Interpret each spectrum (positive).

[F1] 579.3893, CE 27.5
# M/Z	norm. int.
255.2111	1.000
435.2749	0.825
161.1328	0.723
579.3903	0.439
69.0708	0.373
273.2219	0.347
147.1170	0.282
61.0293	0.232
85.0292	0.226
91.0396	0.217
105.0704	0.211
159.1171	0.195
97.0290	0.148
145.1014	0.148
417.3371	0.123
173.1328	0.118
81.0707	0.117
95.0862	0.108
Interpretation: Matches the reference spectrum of Timosaponin a1. Formula C33H54O8, ion [M+H]+, structure CC1CCC2(OC1)OC1CC3C4CCC5CC(OC6OC(CO)C(O)C(O)C6O)CCC5(C)C4CCC3(C)C1C2C. Stereochemistry is not determined.
Peaks:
- 61.0293 = C2H5O2+
- 69.0708 = C5H9+
- 81.0707 = C6H9+
- 85.0292 = C4H5O2+
- 91.0396 = C3H7O3+
- 95.0862 = C7H11+
- 97.0290 = C5H5O2+
- 105.0704 = C8H9+
- 145.1014 = C11H13+
- 147.1170 = C11H15+
- 159.1171 = C12H15+
- 161.1328 = C12H17+
- 173.1328 = C13H17+
- 255.2111 = C19H27+
- 273.2219 = C19H29O+
- 435.2749 = C25H39O6+
- 579.3903 = C33H55O8+ precursor

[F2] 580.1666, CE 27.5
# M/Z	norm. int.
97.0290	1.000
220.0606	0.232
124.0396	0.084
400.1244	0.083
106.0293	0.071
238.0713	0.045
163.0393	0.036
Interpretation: Ion formula C26H30NO14+; adduct and structure open.
Peaks:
- 97.0290 = C5H5O2+
- 106.0293 = C6H4NO+
- 124.0396 = C6H6NO2+
- 220.0606 = C11H10NO4+
- 238.0713 = C11H12NO5+
- 400.1244 = C17H22NO10+

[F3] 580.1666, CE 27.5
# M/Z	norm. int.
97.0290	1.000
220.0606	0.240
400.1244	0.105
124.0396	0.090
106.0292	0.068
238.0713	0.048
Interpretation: Ion formula C26H30NO14+; adduct and structure open.
Peaks:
- 97.0290 = C5H5O2+
- 106.0292 = C6H4NO+
- 124.0396 = C6H6NO2+
- 220.0606 = C11H10NO4+
- 238.0713 = C11H12NO5+
- 400.1244 = C17H22NO10+

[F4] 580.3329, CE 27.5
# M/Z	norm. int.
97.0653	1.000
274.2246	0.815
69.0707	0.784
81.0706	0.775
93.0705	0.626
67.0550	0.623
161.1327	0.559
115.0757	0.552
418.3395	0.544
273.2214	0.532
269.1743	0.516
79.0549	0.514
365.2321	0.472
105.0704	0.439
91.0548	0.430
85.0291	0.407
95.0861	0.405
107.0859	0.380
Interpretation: Likely formula C27H46O12 ([M+NH4]+, ion C27H50NO12+).
Peaks:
- 67.0550 = C5H7+
- 69.0707 = C5H9+
- 79.0549 = C6H7+
- 81.0706 = C6H9+
- 85.0291 = C4H5O2+
- 91.0548 = C7H7+
- 93.0705 = C7H9+
- 95.0861 = C7H11+
- 97.0653 = C6H9O+
- 105.0704 = C8H9+
- 107.0859 = C8H11+
- 115.0757 = C6H11O2+
- 161.1327 = C12H17+
- 273.2214 = C19H29O+

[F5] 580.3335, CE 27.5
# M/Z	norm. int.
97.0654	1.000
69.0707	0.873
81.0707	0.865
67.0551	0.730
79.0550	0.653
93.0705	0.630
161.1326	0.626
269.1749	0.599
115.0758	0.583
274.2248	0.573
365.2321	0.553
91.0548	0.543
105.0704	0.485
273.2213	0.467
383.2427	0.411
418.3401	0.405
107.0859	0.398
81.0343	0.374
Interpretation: Likely formula C27H46O12 ([M+NH4]+, ion C27H50NO12+).
Peaks:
- 67.0551 = C5H7+
- 69.0707 = C5H9+
- 79.0550 = C6H7+
- 81.0343 = C5H5O+
- 81.0707 = C6H9+
- 91.0548 = C7H7+
- 93.0705 = C7H9+
- 97.0654 = C6H9O+
- 105.0704 = C8H9+
- 107.0859 = C8H11+
- 115.0758 = C6H11O2+
- 161.1326 = C12H17+
- 269.1749 = C15H25O4+
- 273.2213 = C19H29O+
- 383.2427 = C21H35O6+

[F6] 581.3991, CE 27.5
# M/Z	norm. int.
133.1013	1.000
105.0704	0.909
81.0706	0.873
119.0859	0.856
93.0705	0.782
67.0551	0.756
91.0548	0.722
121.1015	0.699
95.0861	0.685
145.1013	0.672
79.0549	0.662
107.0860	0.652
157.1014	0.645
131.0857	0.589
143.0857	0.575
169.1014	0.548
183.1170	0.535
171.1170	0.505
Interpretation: Likely formula C40H52O3 ([M+H]+, ion C40H53O3+).
Peaks:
- 67.0551 = C5H7+
- 79.0549 = C6H7+
- 81.0706 = C6H9+
- 91.0548 = C7H7+
- 93.0705 = C7H9+
- 95.0861 = C7H11+
- 105.0704 = C8H9+
- 107.0860 = C8H11+
- 119.0859 = C9H11+
- 121.1015 = C9H13+
- 131.0857 = C10H11+
- 133.1013 = C10H13+
- 143.0857 = C11H11+
- 145.1013 = C11H13+
- 157.1014 = C12H13+
- 169.1014 = C13H13+
- 171.1170 = C13H15+
- 183.1170 = C14H15+

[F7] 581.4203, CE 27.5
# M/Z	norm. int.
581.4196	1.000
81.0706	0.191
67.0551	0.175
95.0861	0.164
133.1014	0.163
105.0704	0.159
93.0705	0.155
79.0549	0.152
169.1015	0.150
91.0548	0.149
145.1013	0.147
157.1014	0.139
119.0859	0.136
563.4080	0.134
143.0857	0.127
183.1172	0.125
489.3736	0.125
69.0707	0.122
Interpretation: Ion formula C37H57O5+; adduct and structure open.
Peaks:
- 67.0551 = C5H7+
- 69.0707 = C5H9+
- 79.0549 = C6H7+
- 81.0706 = C6H9+
- 91.0548 = C7H7+
- 93.0705 = C7H9+
- 95.0861 = C7H11+
- 105.0704 = C8H9+
- 119.0859 = C9H11+
- 133.1014 = C10H13+
- 143.0857 = C11H11+
- 145.1013 = C11H13+
- 157.1014 = C12H13+
- 169.1015 = C13H13+
- 183.1172 = C14H15+
- 489.3736 = C34H49O2+ (loss of C3H8O3)
- 581.4196 = C37H57O5+ precursor

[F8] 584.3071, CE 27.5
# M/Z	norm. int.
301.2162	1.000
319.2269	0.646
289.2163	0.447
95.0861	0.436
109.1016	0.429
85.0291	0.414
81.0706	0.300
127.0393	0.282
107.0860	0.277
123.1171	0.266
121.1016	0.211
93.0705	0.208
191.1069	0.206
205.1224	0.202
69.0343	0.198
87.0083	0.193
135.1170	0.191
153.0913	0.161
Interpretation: Likely formula C29H42O11 ([M+NH4]+, ion C29H46NO11+).
Candidates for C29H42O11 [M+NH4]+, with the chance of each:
- 0.32 C=C1CCC2C(C)(COC3OC(COC(=O)CC(=O)O)C(O)C(O)C3O)CCCC2(C)C1CCC1=CCOC1=O
- 0.68 none of these
Peaks:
- 69.0343 = C4H5O+
- 81.0706 = C6H9+
- 85.0291 = C4H5O2+
- 87.0083 = C3H3O3+
- 93.0705 = C7H9+
- 95.0861 = C7H11+
- 107.0860 = C8H11+
- 109.1016 = C8H13+
- 121.1016 = C9H13+
- 123.1171 = C9H15+
- 127.0393 = C6H7O3+
- 135.1170 = C10H15+
- 153.0913 = C9H13O2+
- 191.1069 = C12H15O2+
- 205.1224 = C13H17O2+
- 289.2163 = C19H29O2+
- 301.2162 = C20H29O2+
- 319.2269 = C20H31O3+

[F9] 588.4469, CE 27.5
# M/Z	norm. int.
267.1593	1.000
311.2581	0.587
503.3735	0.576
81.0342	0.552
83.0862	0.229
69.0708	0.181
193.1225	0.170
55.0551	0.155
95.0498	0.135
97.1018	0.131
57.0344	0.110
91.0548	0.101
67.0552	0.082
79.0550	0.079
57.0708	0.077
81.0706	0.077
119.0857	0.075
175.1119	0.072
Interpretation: Likely formula C32H58O8 ([M+NH4]+, ion C32H62NO8+).
Peaks:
- 55.0551 = C4H7+
- 57.0344 = C3H5O+
- 57.0708 = C4H9+
- 67.0552 = C5H7+
- 69.0708 = C5H9+
- 79.0550 = C6H7+
- 81.0342 = C5H5O+
- 81.0706 = C6H9+
- 83.0862 = C6H11+
- 91.0548 = C7H7+
- 95.0498 = C6H7O+
- 97.1018 = C7H13+
- 119.0857 = C9H11+
- 175.1119 = C12H15O+
- 193.1225 = C12H17O2+
- 267.1593 = C15H23O4+
- 311.2581 = C19H35O3+
- 503.3735 = C31H51O5+ (loss of CH11NO3)

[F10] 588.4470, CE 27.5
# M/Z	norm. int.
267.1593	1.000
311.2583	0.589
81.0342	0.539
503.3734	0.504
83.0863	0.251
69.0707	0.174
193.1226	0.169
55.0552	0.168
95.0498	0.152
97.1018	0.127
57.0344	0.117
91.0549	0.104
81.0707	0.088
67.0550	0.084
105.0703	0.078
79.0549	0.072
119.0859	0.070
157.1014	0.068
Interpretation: Likely formula C32H58O8 ([M+NH4]+, ion C32H62NO8+).
Peaks:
- 55.0552 = C4H7+
- 57.0344 = C3H5O+
- 67.0550 = C5H7+
- 69.0707 = C5H9+
- 79.0549 = C6H7+
- 81.0342 = C5H5O+
- 81.0707 = C6H9+
- 83.0863 = C6H11+
- 91.0549 = C7H7+
- 95.0498 = C6H7O+
- 97.1018 = C7H13+
- 105.0703 = C8H9+
- 119.0859 = C9H11+
- 157.1014 = C12H13+
- 193.1226 = C12H17O2+
- 267.1593 = C15H23O4+
- 311.2583 = C19H35O3+
- 503.3734 = C31H51O5+ (loss of CH11NO3)

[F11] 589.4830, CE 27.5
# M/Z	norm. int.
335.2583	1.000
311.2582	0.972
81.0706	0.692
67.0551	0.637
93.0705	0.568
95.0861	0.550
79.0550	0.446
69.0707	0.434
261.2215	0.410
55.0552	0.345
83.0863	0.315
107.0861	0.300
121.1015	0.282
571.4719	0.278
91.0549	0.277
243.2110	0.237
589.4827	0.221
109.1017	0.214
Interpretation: Best ion formula, uncertain: C37H65O5+.
Peaks:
- 55.0552 = C4H7+
- 67.0551 = C5H7+
- 69.0707 = C5H9+
- 79.0550 = C6H7+
- 81.0706 = C6H9+
- 83.0863 = C6H11+
- 91.0549 = C7H7+
- 93.0705 = C7H9+
- 95.0861 = C7H11+
- 107.0861 = C8H11+
- 109.1017 = C8H13+
- 121.1015 = C9H13+
- 243.2110 = C18H27+
- 261.2215 = C18H29O+
- 311.2582 = C19H35O3+
- 335.2583 = C21H35O3+
- 571.4719 = C37H63O4+ (loss of H2O)
- 589.4827 = C37H65O5+ precursor

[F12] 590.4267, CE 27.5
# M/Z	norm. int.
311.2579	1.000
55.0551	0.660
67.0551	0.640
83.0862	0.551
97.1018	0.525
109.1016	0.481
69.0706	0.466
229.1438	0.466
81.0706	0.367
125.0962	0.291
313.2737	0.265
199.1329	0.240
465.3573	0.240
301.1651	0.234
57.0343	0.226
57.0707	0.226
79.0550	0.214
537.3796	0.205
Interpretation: Likely formula C31H56O9 ([M+NH4]+, ion C31H60NO9+).
Peaks:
- 55.0551 = C4H7+
- 57.0343 = C3H5O+
- 57.0707 = C4H9+
- 67.0551 = C5H7+
- 69.0706 = C5H9+
- 79.0550 = C6H7+
- 81.0706 = C6H9+
- 83.0862 = C6H11+
- 97.1018 = C7H13+
- 109.1016 = C8H13+
- 125.0962 = C8H13O+
- 199.1329 = C11H19O3+
- 229.1438 = C12H21O4+
- 301.1651 = C15H25O6+
- 311.2579 = C19H35O3+
- 313.2737 = C19H37O3+
- 465.3573 = C28H49O5+
- 537.3796 = C31H53O7+ (loss of 2 H2O + NH3)

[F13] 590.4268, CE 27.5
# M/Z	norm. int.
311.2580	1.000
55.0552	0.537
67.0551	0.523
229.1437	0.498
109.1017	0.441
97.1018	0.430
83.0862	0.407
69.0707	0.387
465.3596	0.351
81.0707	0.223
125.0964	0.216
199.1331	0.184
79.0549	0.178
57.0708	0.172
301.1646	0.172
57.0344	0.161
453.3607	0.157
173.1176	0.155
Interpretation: Likely formula C31H56O9 ([M+NH4]+, ion C31H60NO9+). Class: Glycerolipids.
Peaks:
- 55.0552 = C4H7+
- 57.0344 = C3H5O+
- 57.0708 = C4H9+
- 67.0551 = C5H7+
- 69.0707 = C5H9+
- 79.0549 = C6H7+
- 81.0707 = C6H9+
- 83.0862 = C6H11+
- 97.1018 = C7H13+
- 109.1017 = C8H13+
- 125.0964 = C8H13O+
- 173.1176 = C9H17O3+
- 199.1331 = C11H19O3+
- 229.1437 = C12H21O4+
- 301.1646 = C15H25O6+
- 311.2580 = C19H35O3+
- 453.3607 = C30H47NO2+•
- 465.3596 = C28H49O5+

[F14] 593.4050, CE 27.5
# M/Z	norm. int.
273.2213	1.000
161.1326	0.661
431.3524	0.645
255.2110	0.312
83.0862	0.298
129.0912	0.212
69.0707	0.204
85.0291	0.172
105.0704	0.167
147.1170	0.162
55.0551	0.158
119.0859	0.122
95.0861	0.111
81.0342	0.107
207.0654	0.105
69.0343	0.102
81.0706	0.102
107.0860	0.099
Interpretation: Likely formula C34H56O8 ([M+H]+, ion C34H57O8+).
Peaks:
- 55.0551 = C4H7+
- 69.0343 = C4H5O+
- 69.0707 = C5H9+
- 81.0342 = C5H5O+
- 81.0706 = C6H9+
- 83.0862 = C6H11+
- 85.0291 = C4H5O2+
- 95.0861 = C7H11+
- 105.0704 = C8H9+
- 107.0860 = C8H11+
- 119.0859 = C9H11+
- 129.0912 = C7H13O2+
- 147.1170 = C11H15+
- 161.1326 = C12H17+
- 207.0654 = C11H11O4+
- 255.2110 = C19H27+
- 273.2213 = C19H29O+
- 431.3524 = C28H47O3+

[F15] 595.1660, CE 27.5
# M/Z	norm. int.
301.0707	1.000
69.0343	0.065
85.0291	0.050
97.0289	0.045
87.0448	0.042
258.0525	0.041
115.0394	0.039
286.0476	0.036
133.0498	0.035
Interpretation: Ion formula C27H31O15+; adduct and structure open.
Peaks:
- 69.0343 = C4H5O+
- 85.0291 = C4H5O2+
- 87.0448 = C4H7O2+
- 97.0289 = C5H5O2+
- 301.0707 = C16H13O6+

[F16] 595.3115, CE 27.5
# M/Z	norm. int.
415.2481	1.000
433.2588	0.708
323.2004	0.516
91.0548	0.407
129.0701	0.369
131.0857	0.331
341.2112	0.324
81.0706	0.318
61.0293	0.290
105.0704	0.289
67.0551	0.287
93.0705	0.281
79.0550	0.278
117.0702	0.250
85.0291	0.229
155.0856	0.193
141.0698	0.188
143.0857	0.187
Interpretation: Ion formula C31H47O11+; adduct and structure open.
Peaks:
- 61.0293 = C2H5O2+
- 67.0551 = C5H7+
- 79.0550 = C6H7+
- 81.0706 = C6H9+
- 85.0291 = C4H5O2+
- 91.0548 = C7H7+
- 93.0705 = C7H9+
- 105.0704 = C8H9+
- 117.0702 = C9H9+
- 129.0701 = C10H9+
- 131.0857 = C10H11+
- 141.0698 = C11H9+
- 143.0857 = C11H11+
- 155.0856 = C12H11+
- 323.2004 = C22H27O2+
- 341.2112 = C22H29O3+
- 415.2481 = C25H35O5+
- 433.2588 = C25H37O6+

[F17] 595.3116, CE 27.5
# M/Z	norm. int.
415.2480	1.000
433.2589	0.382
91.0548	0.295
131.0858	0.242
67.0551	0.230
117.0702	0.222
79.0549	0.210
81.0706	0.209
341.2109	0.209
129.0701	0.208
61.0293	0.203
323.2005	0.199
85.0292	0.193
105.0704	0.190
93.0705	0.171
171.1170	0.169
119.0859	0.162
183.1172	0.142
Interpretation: Ion formula C31H47O11+; adduct and structure open.
Peaks:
- 61.0293 = C2H5O2+
- 67.0551 = C5H7+
- 79.0549 = C6H7+
- 81.0706 = C6H9+
- 85.0292 = C4H5O2+
- 91.0548 = C7H7+
- 93.0705 = C7H9+
- 105.0704 = C8H9+
- 117.0702 = C9H9+
- 119.0859 = C9H11+
- 129.0701 = C10H9+
- 131.0858 = C10H11+
- 171.1170 = C13H15+
- 183.1172 = C14H15+
- 323.2005 = C22H27O2+
- 415.2480 = C25H35O5+
- 433.2589 = C25H37O6+

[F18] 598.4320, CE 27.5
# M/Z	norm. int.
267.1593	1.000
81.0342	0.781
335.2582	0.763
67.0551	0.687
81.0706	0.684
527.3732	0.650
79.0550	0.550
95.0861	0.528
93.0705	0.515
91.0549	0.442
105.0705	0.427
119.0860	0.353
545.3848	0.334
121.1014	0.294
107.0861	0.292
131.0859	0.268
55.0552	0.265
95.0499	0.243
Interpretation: Likely formula C33H56O8 ([M+NH4]+, ion C33H60NO8+).
Peaks:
- 55.0552 = C4H7+
- 67.0551 = C5H7+
- 79.0550 = C6H7+
- 81.0342 = C5H5O+
- 81.0706 = C6H9+
- 91.0549 = C7H7+
- 93.0705 = C7H9+
- 95.0499 = C6H7O+
- 95.0861 = C7H11+
- 105.0705 = C8H9+
- 107.0861 = C8H11+
- 119.0860 = C9H11+
- 121.1014 = C9H13+
- 131.0859 = C10H11+
- 267.1593 = C15H23O4+
- 335.2582 = C21H35O3+
- 527.3732 = C33H51O5+ (loss of H9NO3)
- 545.3848 = C33H53O6+ (loss of 2 H2O + NH3)

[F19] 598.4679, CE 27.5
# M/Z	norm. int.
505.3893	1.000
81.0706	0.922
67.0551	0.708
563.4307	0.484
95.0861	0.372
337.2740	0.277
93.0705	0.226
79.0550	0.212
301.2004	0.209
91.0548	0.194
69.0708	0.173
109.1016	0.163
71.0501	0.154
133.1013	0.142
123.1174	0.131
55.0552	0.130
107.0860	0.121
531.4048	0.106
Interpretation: Likely formula C34H60O7 ([M+NH4]+, ion C34H64NO7+).
Peaks:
- 55.0552 = C4H7+
- 67.0551 = C5H7+
- 69.0708 = C5H9+
- 71.0501 = C4H7O+
- 79.0550 = C6H7+
- 81.0706 = C6H9+
- 91.0548 = C7H7+
- 93.0705 = C7H9+
- 95.0861 = C7H11+
- 107.0860 = C8H11+
- 109.1016 = C8H13+
- 123.1174 = C9H15+
- 133.1013 = C10H13+
- 337.2740 = C21H37O3+
- 505.3893 = C31H53O5+ (loss of C3H11NO2)
- 531.4048 = C33H55O5+ (loss of CH9NO2)
- 563.4307 = C34H59O6+ (loss of H2O + NH3)

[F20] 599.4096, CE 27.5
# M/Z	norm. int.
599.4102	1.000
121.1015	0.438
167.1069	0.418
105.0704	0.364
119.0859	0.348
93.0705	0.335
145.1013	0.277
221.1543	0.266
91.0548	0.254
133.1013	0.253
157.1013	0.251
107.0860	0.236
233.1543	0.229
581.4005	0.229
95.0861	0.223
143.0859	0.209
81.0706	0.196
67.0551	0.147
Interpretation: Ion formula C40H55O4+; adduct and structure open.
Peaks:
- 67.0551 = C5H7+
- 81.0706 = C6H9+
- 91.0548 = C7H7+
- 93.0705 = C7H9+
- 95.0861 = C7H11+
- 105.0704 = C8H9+
- 107.0860 = C8H11+
- 119.0859 = C9H11+
- 121.1015 = C9H13+
- 133.1013 = C10H13+
- 143.0859 = C11H11+
- 145.1013 = C11H13+
- 157.1013 = C12H13+
- 167.1069 = C10H15O2+
- 221.1543 = C14H21O2+
- 233.1543 = C15H21O2+
- 581.4005 = C40H53O3+ (loss of H2O)
- 599.4102 = C40H55O4+ precursor

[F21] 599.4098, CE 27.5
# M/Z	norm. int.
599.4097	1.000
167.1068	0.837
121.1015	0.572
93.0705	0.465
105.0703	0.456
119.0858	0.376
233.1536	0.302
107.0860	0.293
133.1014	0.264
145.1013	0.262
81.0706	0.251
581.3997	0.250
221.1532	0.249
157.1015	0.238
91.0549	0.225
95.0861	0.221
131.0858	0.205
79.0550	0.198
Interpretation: Ion formula C40H55O4+; adduct and structure open.
Peaks:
- 79.0550 = C6H7+
- 81.0706 = C6H9+
- 91.0549 = C7H7+
- 93.0705 = C7H9+
- 95.0861 = C7H11+
- 105.0703 = C8H9+
- 107.0860 = C8H11+
- 119.0858 = C9H11+
- 121.1015 = C9H13+
- 131.0858 = C10H11+
- 133.1014 = C10H13+
- 145.1013 = C11H13+
- 157.1015 = C12H13+
- 167.1068 = C10H15O2+
- 233.1536 = C15H21O2+
- 581.3997 = C40H53O3+ (loss of H2O)
- 599.4097 = C40H55O4+ precursor

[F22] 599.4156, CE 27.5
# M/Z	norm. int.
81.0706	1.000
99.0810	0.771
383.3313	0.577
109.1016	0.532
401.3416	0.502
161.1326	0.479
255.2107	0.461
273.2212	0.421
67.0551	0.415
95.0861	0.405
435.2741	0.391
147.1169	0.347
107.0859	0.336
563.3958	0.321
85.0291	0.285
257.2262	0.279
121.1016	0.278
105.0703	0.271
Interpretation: Likely formula C33H58O9 ([M+H]+, ion C33H59O9+).
Candidates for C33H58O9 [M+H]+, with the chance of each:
- 0.12 CC(CCC(O)C(C)C1C(O)CC2C3CCC4CC(O)CCC4(C)C3CCC21C)COC1OC(CO)C(O)C(O)C1O (in silico)
- 0.88 none of these
Peaks:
- 67.0551 = C5H7+
- 81.0706 = C6H9+
- 85.0291 = C4H5O2+
- 95.0861 = C7H11+
- 99.0810 = C6H11O+
- 105.0703 = C8H9+
- 107.0859 = C8H11+
- 109.1016 = C8H13+
- 121.1016 = C9H13+
- 147.1169 = C11H15+
- 161.1326 = C12H17+
- 255.2107 = C19H27+
- 257.2262 = C19H29+
- 273.2212 = C19H29O+
- 401.3416 = C27H45O2+
- 563.3958 = C33H55O7+ (loss of 2 H2O)

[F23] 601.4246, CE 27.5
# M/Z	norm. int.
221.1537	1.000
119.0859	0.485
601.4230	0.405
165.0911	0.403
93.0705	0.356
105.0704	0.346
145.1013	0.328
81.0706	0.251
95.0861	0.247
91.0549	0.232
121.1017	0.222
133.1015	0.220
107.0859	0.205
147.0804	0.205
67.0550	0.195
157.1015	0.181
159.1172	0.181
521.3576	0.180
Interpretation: Ion formula C40H57O4+; adduct and structure open. Class: Prenol lipids.
Peaks:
- 67.0550 = C5H7+
- 81.0706 = C6H9+
- 91.0549 = C7H7+
- 93.0705 = C7H9+
- 95.0861 = C7H11+
- 105.0704 = C8H9+
- 107.0859 = C8H11+
- 119.0859 = C9H11+
- 121.1017 = C9H13+
- 133.1015 = C10H13+
- 145.1013 = C11H13+
- 147.0804 = C10H11O+
- 157.1015 = C12H13+
- 159.1172 = C12H15+
- 165.0911 = C10H13O2+
- 221.1537 = C14H21O2+
- 601.4230 = C40H57O4+ precursor

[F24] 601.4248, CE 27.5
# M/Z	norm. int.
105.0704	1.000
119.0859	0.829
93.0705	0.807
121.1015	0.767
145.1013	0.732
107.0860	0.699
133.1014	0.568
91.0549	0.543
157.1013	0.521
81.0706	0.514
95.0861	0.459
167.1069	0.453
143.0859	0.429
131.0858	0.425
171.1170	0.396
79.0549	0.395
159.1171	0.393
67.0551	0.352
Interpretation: Ion formula C40H57O4+; adduct and structure open. Class: Prenol lipids.
Peaks:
- 67.0551 = C5H7+
- 79.0549 = C6H7+
- 81.0706 = C6H9+
- 91.0549 = C7H7+
- 93.0705 = C7H9+
- 95.0861 = C7H11+
- 105.0704 = C8H9+
- 107.0860 = C8H11+
- 119.0859 = C9H11+
- 121.1015 = C9H13+
- 131.0858 = C10H11+
- 133.1014 = C10H13+
- 143.0859 = C11H11+
- 145.1013 = C11H13+
- 157.1013 = C12H13+
- 159.1171 = C12H15+
- 167.1069 = C10H15O2+
- 171.1170 = C13H15+

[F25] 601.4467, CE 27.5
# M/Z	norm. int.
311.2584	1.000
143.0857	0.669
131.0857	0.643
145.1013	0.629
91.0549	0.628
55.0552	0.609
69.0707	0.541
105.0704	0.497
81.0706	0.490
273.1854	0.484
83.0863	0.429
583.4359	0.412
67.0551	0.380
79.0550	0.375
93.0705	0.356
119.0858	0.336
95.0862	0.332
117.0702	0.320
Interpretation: Ion formula C37H61O6+; adduct and structure open.
Peaks:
- 55.0552 = C4H7+
- 67.0551 = C5H7+
- 69.0707 = C5H9+
- 79.0550 = C6H7+
- 81.0706 = C6H9+
- 83.0863 = C6H11+
- 91.0549 = C7H7+
- 93.0705 = C7H9+
- 95.0862 = C7H11+
- 105.0704 = C8H9+
- 117.0702 = C9H9+
- 119.0858 = C9H11+
- 131.0857 = C10H11+
- 143.0857 = C11H11+
- 145.1013 = C11H13+
- 273.1854 = C18H25O2+
- 311.2584 = C19H35O3+
- 583.4359 = C37H59O5+ (loss of H2O)

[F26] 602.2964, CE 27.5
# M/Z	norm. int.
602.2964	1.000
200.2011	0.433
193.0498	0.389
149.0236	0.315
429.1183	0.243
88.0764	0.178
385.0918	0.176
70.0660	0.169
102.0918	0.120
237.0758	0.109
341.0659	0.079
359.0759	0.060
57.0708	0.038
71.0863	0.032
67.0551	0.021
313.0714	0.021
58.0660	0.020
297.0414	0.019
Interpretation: Precursor ion composition C32H44NO10+; no structure assigned.
Peaks:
- 57.0708 = C4H9+
- 58.0660 = C3H8N+
- 67.0551 = C5H7+
- 70.0660 = C4H8N+
- 71.0863 = C5H11+
- 88.0764 = C4H10NO+
- 102.0918 = C5H12NO+
- 149.0236 = C8H5O3+
- 193.0498 = C10H9O4+
- 200.2011 = C12H26NO+
- 237.0758 = C12H13O5+
- 313.0714 = C17H13O6+
- 341.0659 = C18H13O7+
- 385.0918 = C20H17O8+
- 429.1183 = C22H21O9+
- 602.2964 = C32H44NO10+ precursor

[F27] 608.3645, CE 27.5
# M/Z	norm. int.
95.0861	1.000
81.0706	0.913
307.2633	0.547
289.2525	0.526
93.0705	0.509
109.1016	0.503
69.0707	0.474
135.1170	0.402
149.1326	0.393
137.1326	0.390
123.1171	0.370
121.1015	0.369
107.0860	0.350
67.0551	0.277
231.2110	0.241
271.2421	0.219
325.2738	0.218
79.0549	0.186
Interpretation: Likely formula C29H50O12 ([M+NH4]+, ion C29H54NO12+).
Peaks:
- 67.0551 = C5H7+
- 69.0707 = C5H9+
- 79.0549 = C6H7+
- 81.0706 = C6H9+
- 93.0705 = C7H9+
- 95.0861 = C7H11+
- 107.0860 = C8H11+
- 109.1016 = C8H13+
- 121.1015 = C9H13+
- 123.1171 = C9H15+
- 135.1170 = C10H15+
- 137.1326 = C10H17+
- 149.1326 = C11H17+
- 231.2110 = C17H27+
- 271.2421 = C20H31+
- 289.2525 = C20H33O+
- 307.2633 = C20H35O2+
- 325.2738 = C20H37O3+

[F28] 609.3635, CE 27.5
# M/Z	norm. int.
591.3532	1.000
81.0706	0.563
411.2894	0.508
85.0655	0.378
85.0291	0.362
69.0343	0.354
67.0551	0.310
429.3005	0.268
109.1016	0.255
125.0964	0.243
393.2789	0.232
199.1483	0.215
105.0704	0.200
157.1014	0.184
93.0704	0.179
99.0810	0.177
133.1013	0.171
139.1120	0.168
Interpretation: Likely formula C33H52O10 ([M+H]+, ion C33H53O10+).
Peaks:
- 67.0551 = C5H7+
- 69.0343 = C4H5O+
- 81.0706 = C6H9+
- 85.0291 = C4H5O2+
- 85.0655 = C5H9O+
- 93.0704 = C7H9+
- 99.0810 = C6H11O+
- 105.0704 = C8H9+
- 109.1016 = C8H13+
- 125.0964 = C8H13O+
- 133.1013 = C10H13+
- 139.1120 = C9H15O+
- 157.1014 = C12H13+
- 199.1483 = C15H19+
- 411.2894 = C27H39O3+
- 429.3005 = C27H41O4+
- 591.3532 = C33H51O9+ (loss of H2O)

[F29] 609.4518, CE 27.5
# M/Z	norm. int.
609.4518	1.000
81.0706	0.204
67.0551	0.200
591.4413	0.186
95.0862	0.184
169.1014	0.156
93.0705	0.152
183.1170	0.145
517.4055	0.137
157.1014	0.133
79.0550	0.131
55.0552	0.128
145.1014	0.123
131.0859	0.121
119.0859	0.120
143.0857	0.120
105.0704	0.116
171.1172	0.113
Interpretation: Ion formula C39H61O5+; adduct and structure open.
Peaks:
- 55.0552 = C4H7+
- 67.0551 = C5H7+
- 79.0550 = C6H7+
- 81.0706 = C6H9+
- 93.0705 = C7H9+
- 95.0862 = C7H11+
- 105.0704 = C8H9+
- 119.0859 = C9H11+
- 131.0859 = C10H11+
- 143.0857 = C11H11+
- 145.1014 = C11H13+
- 157.1014 = C12H13+
- 169.1014 = C13H13+
- 171.1172 = C13H15+
- 183.1170 = C14H15+
- 517.4055 = C36H53O2+ (loss of C3H8O3)
- 591.4413 = C39H59O4+ (loss of H2O)
- 609.4518 = C39H61O5+ precursor

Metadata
Species named by the depositors: Solanum nigrum
Acquired on: Q Exactive
Dataset: Reference metabolome of Solanum nigrum, several tissues, redundant spectra removed
